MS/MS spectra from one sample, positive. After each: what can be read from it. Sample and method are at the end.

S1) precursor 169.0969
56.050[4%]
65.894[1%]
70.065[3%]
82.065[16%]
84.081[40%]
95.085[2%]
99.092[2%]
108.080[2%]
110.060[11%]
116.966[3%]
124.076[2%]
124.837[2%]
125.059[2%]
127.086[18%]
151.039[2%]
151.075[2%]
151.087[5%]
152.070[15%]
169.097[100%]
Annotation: Composition C8H13N2O2+; not identified further. Confidence 0.99. Retention 157 s.

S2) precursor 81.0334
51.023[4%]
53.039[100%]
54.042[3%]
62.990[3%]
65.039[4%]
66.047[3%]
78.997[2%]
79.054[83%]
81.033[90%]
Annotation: Composition C5H5O+; not identified further. May be an in-source fragment. Confidence 0.97. Retention 144 s.

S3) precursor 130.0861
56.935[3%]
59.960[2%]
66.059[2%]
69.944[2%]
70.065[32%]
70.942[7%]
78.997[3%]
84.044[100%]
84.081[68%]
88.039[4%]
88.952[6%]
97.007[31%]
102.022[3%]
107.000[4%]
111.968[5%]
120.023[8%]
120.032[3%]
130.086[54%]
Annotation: Composition C6H12NO2+; not identified further. Confidence 1.00. Retention 165 s.

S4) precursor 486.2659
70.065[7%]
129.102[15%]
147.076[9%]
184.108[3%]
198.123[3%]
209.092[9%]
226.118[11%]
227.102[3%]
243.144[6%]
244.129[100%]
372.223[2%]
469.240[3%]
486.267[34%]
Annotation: Ion C20H36N7O7+, likely [M+H]+ of C20H35N7O7; structure open. Confidence 1.00. Retention 146 s.
Ranked candidates for C20H35N7O7 [M+H]+: 0.21 NCCCCC(NC(=O)C(N)CC(N)=O)C(=O)N1CCCC1C(=O)NC(CCC(N)=O)C(=O)O (in silico); 0.79 none of these

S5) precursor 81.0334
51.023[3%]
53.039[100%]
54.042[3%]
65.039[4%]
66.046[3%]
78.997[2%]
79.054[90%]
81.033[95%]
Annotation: Composition C5H5O+; not identified further. Confidence 0.97. Retention 151 s.

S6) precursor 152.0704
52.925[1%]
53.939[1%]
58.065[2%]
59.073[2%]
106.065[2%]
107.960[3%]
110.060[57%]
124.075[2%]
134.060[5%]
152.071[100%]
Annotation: Composition C8H10NO2+; not identified further. Confidence 1.00. Retention 150 s.

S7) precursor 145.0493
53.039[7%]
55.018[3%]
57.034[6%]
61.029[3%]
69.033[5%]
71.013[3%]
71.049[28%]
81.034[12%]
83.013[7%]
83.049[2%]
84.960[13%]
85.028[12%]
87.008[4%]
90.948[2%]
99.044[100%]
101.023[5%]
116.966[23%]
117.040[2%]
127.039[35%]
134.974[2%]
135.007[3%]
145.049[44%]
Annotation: Composition C6H9O4+; not identified further. Confidence 1.00. Retention 153 s.

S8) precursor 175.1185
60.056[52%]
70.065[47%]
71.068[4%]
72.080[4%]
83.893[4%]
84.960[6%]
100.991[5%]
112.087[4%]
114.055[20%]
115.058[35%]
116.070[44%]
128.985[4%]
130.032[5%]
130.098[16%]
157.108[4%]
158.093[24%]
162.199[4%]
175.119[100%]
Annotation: Formula C6H14N4O2, ion [M+H]+. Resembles Arginine (N=C(N)NCCCC(N)C(=O)O) but not peak for peak; possibly an isomer. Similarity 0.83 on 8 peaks. Retention 153 s.

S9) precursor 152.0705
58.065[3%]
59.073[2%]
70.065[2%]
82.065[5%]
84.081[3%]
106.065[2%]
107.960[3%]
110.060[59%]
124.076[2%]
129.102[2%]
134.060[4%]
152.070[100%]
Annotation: Composition C8H10NO2+; not identified further. Confidence 1.00. Retention 157 s.

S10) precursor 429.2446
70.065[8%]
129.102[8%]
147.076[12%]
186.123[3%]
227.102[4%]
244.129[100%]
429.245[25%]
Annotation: Ion C18H33N6O6+, likely [M+H]+ of C18H32N6O6; structure open. Confidence 1.00. Retention 151 s.
Ranked candidates for C18H32N6O6 [M+H]+: 0.20 NCCCCC(NC(=O)CN)C(=O)N1CCCC1C(=O)NC(CCC(N)=O)C(=O)O (in silico); 0.80 none of these

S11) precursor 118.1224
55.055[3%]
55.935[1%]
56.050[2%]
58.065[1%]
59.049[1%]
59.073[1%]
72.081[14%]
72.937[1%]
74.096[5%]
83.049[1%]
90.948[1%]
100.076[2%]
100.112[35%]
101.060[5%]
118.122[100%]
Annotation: Ion C6H16NO+, likely [M+H]+ of C6H15NO; structure open. Confidence 0.94. Retention 151 s.
Ranked candidates for C6H15NO [M+H]+: 0.36 N,N-Diethylethanolamine, CCN(CC)CCO; 0.07 3-(ethylamino)butan-2-ol, CCNC(C)C(C)O; 0.57 none of these

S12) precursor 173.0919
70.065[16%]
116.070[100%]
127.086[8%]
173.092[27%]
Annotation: Glycyl-L-proline, NCC(=O)N1CCCC1C(=O)O or a close isomer (C7H12N2O3, [M+H]+). Likely class: Carboxylic acids and derivatives. Confidence 0.90. Retention 159 s.
Ranked candidates for C7H12N2O3 [M+H]+: 0.90 Glycyl-L-proline, NCC(=O)N1CCCC1C(=O)O; 0.10 none of these

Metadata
Organism or sample type: Homo sapiens
Method: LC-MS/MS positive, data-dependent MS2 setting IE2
Material: saliva
Project: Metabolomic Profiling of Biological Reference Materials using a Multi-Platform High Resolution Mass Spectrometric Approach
